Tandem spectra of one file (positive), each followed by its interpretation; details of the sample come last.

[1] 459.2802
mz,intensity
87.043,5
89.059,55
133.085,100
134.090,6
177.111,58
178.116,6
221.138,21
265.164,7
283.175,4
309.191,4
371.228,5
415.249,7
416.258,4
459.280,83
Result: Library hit: decaethylene glycol; C20H42O11; [M+H]+; OCCOCCOCCOCCOCCOCCOCCOCCOCCOCCO. Belongs to Organic oxygen compounds / Organooxygen compounds. Elutes at 150 s.
Assigned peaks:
  87.043: C4H7O2+
  89.059: C4H9O2+
  133.085: C6H13O3+
  177.111: C8H17O4+
  221.138: C10H21O5+
  265.164: C12H25O6+
  283.175: C12H27O7+
  309.191: C14H29O7+
  371.228: C16H35O9+
  459.280: C20H43O11+ (precursor)

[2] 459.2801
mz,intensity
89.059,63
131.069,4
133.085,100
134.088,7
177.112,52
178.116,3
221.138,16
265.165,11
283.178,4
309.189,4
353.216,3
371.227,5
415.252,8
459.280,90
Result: C20H42O11, seen as [M+H]+. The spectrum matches decaethylene glycol, OCCOCCOCCOCCOCCOCCOCCOCCOCCOCCO (MSI level 2). Class: Organooxygen compounds. Elutes at 151 s.
Assigned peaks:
  89.059: C4H9O2+
  131.069: C6H11O3+
  133.085: C6H13O3+
  177.112: C8H17O4+
  221.138: C10H21O5+
  309.189: C14H29O7+
  353.216: C16H33O8+
  371.227: C16H35O9+
  415.252: C18H39O10+
  459.280: C20H43O11+ (precursor)

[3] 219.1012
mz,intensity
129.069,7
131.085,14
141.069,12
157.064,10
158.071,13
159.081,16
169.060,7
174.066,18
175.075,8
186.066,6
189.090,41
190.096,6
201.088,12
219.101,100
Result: Composition C13H15O3+; not identified further. (p = 1.00). Elutes at 155 s.
Assigned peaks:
  129.069: C10H9+
  131.085: C10H11+
  141.069: C11H9+
  157.064: C11H9O+
  158.071: C11H10O+•
  159.081: C11H11O+
  174.066: C11H10O2+•
  175.075: C11H11O2+
  189.090: C12H13O2+
  219.101: C13H15O3+ (precursor)

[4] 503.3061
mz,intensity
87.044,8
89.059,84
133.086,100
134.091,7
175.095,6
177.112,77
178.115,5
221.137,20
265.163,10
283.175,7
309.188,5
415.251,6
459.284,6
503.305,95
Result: [M+H]+ of undecaethylene glycol (C22H46O12); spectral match. O(CCOCCOCCOCCO)CCOCCOCCOCCOCCOCCOCCO. Belongs to Organooxygen compounds. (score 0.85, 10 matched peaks). Elutes at 156 s.
Assigned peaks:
  87.044: C4H7O2+
  89.059: C4H9O2+
  133.086: C6H13O3+
  175.095: C8H15O4+
  177.112: C8H17O4+
  221.137: C10H21O5+
  265.163: C12H25O6+
  283.175: C12H27O7+
  503.305: C22H47O12+ (precursor)

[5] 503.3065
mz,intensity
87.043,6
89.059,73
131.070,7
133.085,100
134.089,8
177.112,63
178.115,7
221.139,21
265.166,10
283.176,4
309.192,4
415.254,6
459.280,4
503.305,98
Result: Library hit: undecaethylene glycol; C22H46O12; [M+H]+; OCCOCCOCCOCCOCCOCCOCCOCCOCCOCCOCCO. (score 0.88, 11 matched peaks). Elutes at 157 s.
Assigned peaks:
  87.043: C4H7O2+
  89.059: C4H9O2+
  131.070: C6H11O3+
  133.085: C6H13O3+
  177.112: C8H17O4+
  503.305: C22H47O12+ (precursor)

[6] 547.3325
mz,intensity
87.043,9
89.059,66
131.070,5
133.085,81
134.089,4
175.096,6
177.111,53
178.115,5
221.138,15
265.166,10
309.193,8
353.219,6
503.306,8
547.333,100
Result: Composition C24H51O13+; not identified further. Class: Organooxygen compounds. (p = 0.99). Elutes at 162 s.
Assigned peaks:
  87.043: C4H7O2+
  89.059: C4H9O2+
  131.070: C6H11O3+
  133.085: C6H13O3+
  175.096: C8H15O4+
  177.111: C8H17O4+
  221.138: C10H21O5+
  503.306: C22H47O12+
  547.333: C24H51O13+ (precursor)

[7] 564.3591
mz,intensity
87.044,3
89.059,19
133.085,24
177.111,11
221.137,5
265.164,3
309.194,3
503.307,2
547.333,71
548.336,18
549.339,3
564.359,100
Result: Best structure, with high confidence: dodecaethylene glycol, OCCOCCOCCOCCOCCOCCOCCOCCOCCOCCOCCOCCO (C24H50O13, [M+NH4]+). Class: Organooxygen compounds. (p = 0.97). Elutes at 162 s.
Assigned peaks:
  87.044: C4H7O2+
  89.059: C4H9O2+
  133.085: C6H13O3+
  177.111: C8H17O4+
  221.137: C10H21O5+
  265.164: C12H25O6+
  547.333: C24H51O13+
  564.359: C24H54NO13+ (precursor)
Structure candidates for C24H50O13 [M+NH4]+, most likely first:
  0.97 dodecaethylene glycol, OCCOCCOCCOCCOCCOCCOCCOCCOCCOCCOCCOCCO
  0.03 none of these

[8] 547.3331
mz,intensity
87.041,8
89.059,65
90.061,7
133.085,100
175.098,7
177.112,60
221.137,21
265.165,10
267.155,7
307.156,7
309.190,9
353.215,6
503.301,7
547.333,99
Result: Composition C24H51O13+; not identified further. (p = 0.99). Elutes at 163 s.
Assigned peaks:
  89.059: C4H9O2+
  133.085: C6H13O3+
  177.112: C8H17O4+
  221.137: C10H21O5+
  265.165: C12H25O6+
  309.190: C14H29O7+
  353.215: C16H33O8+
  547.333: C24H51O13+ (precursor)

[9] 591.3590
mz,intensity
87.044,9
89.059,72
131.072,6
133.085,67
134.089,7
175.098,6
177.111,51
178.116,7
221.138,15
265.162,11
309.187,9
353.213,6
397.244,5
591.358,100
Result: [M+H]+ of C26H54O14. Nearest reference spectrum HO-PEG13-OH, OCCOCCOCCOCCOCCOCCOCCOCCOCCOCCOCCOCCOCCO; the fit is partial, so an isomer is as likely. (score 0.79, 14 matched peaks). Elutes at 167 s.
Assigned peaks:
  87.044: C4H7O2+
  89.059: C4H9O2+
  133.085: C6H13O3+
  177.111: C8H17O4+
  221.138: C10H21O5+
  591.358: C26H55O14+ (precursor)

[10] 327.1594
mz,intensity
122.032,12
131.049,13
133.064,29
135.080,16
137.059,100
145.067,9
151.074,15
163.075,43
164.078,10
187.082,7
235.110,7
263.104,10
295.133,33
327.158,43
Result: Composition C20H23O4+; not identified further. (p = 1.00). Elutes at 170 s.
Assigned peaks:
  131.049: C9H7O+
  133.064: C9H9O+
  135.080: C9H11O+
  137.059: C8H9O2+
  151.074: C9H11O2+
  163.075: C10H11O2+
  235.110: C17H15O+
  327.158: C20H23O4+ (precursor)
Structure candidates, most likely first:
  0.30 Secoisolariciresinol, COc1cc(CC(CO)C(CO)Cc2ccc(O)c(OC)c2)ccc1O as [M+H-2H2O]+
  0.03 COc1ccc2c(c1)CC(C1COc3ccc(OC)cc3C1)CO2 as [M+H]+
  0.67 none of these

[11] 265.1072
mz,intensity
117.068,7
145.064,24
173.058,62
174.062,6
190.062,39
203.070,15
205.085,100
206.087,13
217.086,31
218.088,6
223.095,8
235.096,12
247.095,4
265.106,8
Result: Composition C14H17O5+; not identified further. (p = 1.00). Elutes at 175 s.
Assigned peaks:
  145.064: C10H9O+
  173.058: C11H9O2+
  190.062: C11H10O3+•
  203.070: C12H11O3+
  205.085: C12H13O3+
  217.086: C13H13O3+
  223.095: C12H15O4+
  235.096: C13H15O4+
  247.095: C14H15O4+
  265.106: C14H17O5+ (precursor)

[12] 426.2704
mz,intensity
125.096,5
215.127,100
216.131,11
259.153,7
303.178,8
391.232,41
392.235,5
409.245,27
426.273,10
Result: Ion C19H40NO9+, likely [M+NH4]+ of C19H36O9; structure open. (p = 0.98). Elutes at 210 s.
Assigned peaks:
  125.096: C8H13O+
  215.127: C11H19O4+
  391.232: C19H35O8+
  426.273: C19H40NO9+ (precursor)
Structure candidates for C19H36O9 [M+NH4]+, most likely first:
  0.19 O=C(O)CCCCCCCC(=O)OCCOCCOCCOCCOCCO (in silico)
  0.81 none of these

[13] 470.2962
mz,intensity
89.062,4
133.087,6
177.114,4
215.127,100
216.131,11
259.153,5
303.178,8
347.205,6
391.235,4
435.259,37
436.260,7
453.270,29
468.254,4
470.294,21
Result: Ion C21H44NO10+, likely [M+NH4]+ of C21H40O10; structure open. (p = 0.95). Elutes at 214 s.
Assigned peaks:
  215.127: C11H19O4+
  435.259: C21H39O9+
  453.270: C21H41O10+
  470.294: C21H44NO10+ (precursor)
Structure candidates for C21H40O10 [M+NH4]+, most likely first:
  0.17 O=C(O)CCCCCCCC(=O)OCCOCCOCCOCCOCCOCCO (in silico)
  0.83 none of these

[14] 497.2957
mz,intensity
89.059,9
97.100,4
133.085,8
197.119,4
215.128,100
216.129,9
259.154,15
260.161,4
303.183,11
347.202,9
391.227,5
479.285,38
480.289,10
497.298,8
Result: Ion C23H45O11+, likely [M+H]+ of C23H44O11; structure open. (p = 0.94). Elutes at 218 s.
Assigned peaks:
  89.059: C4H9O2+
  97.100: C7H13+
  133.085: C6H13O3+
  215.128: C11H19O4+
  259.154: C13H23O5+
  479.285: C23H43O10+
  497.298: C23H45O11+ (precursor)
Structure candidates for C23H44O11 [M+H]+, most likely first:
  0.17 O=C(O)CCCCCCCC(=O)OCCOCCOCCOCCOCCOCCOCCO (in silico)
  0.83 none of these

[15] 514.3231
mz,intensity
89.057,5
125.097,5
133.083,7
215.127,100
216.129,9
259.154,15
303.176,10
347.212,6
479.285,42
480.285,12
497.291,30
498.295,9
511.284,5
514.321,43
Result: Ion C23H48NO11+, likely [M+NH4]+ of C23H44O11; structure open. (p = 0.92). Elutes at 218 s.
Assigned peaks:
  215.127: C11H19O4+
  259.154: C13H23O5+
  479.285: C23H43O10+
  514.321: C23H48NO11+ (precursor)
Structure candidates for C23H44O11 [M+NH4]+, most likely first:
  0.20 O=C(O)CCCCCCCC(=O)OCCOCCOCCOCCOCCOCCOCCO (in silico)
  0.80 none of these

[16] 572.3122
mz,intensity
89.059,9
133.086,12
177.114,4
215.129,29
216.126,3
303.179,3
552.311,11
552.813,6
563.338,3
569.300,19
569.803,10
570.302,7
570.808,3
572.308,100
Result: No confident match or formula. Elutes at 237 s.

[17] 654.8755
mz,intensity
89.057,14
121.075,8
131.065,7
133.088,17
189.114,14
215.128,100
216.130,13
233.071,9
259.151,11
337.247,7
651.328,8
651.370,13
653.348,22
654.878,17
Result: Unassigned. Elutes at 277 s.

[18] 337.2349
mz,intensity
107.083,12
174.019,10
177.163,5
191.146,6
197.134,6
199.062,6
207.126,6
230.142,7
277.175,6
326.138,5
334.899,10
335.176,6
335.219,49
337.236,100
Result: No confident match or formula. Elutes at 302 s.

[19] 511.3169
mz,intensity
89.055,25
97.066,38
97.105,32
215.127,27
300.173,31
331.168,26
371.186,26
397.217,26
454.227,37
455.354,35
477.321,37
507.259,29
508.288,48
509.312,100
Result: Not annotated. Elutes at 315 s.

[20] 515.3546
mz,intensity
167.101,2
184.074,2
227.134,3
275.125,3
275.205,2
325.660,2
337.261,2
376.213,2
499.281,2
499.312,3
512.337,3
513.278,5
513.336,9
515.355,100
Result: No annotation. Elutes at 324 s.

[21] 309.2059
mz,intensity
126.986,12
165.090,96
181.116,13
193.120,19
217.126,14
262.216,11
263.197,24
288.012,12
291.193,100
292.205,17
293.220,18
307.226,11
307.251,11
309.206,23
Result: Composition C18H29O4+; not identified further. (p = 0.95). Elutes at 339 s.
Assigned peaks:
  165.090: C10H13O2+
  291.193: C18H27O3+
  309.206: C18H29O4+ (precursor)

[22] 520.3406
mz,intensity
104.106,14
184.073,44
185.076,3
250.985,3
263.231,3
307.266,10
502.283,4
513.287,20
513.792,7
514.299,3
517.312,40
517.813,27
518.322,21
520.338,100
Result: [M+H]+ of LPC 18:2, C26H50NO7P (rule-based lipid annotation). The chain is known only by its carbons and double bonds. Elutes at 350 s.
Assigned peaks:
  104.106: C5H14NO+
  184.073: C5H15NO4P+
  520.338: C26H51NO7P+ (precursor)

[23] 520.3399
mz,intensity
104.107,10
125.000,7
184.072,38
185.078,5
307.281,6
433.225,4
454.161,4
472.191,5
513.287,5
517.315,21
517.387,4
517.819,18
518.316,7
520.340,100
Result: LPC 18:2, C26H50NO7P, [M+H]+; lysophosphatidylcholine by its class-specific fragments. Elutes at 351 s.
Assigned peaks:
  104.107: C5H14NO+
  125.000: C2H6O4P+
  184.072: C5H15NO4P+
  520.340: C26H51NO7P+ (precursor)

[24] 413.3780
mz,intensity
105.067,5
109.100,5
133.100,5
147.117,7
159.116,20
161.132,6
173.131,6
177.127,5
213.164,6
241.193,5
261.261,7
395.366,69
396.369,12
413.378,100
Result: Composition C29H49O+; not identified further. Class: Steroids and steroid derivatives. (p = 0.99). Elutes at 465 s.
Assigned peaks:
  109.100: C8H13+
  147.117: C11H15+
  159.116: C12H15+
  161.132: C12H17+
  173.131: C13H17+
  177.127: C12H17O+
  213.164: C16H21+
  241.193: C18H25+
  395.366: C29H47+
  413.378: C29H49O+ (precursor)

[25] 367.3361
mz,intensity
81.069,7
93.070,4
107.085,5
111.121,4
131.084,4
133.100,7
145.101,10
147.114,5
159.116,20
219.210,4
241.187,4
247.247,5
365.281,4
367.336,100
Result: Composition C27H43+; not identified further. Class: Steroids and steroid derivatives. (p = 0.99). Elutes at 466 s.
Assigned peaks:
  81.069: C6H9+
  93.070: C7H9+
  107.085: C8H11+
  133.100: C10H13+
  145.101: C11H13+
  159.116: C12H15+
  219.210: C16H27+
  367.336: C27H43+ (precursor)
Structure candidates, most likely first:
  0.04 CC(C)=CCCC(C)C1CCC2C3CC=C4C=CCCC4(C)C3CCC12C as [M+H]+
  0.04 CC(C)CCCC(C)C1CCC2C3C=CC4=CC=CCC4(C)C3CCC12C as [M+H]+
  0.04 20S-Hydroxycholesterol, CC(C)CCCC(C)(O)C1CCC2C3CC=C4CC(O)CCC4(C)C3CCC21C as [M+H-2H2O]+
  0.88 none of these
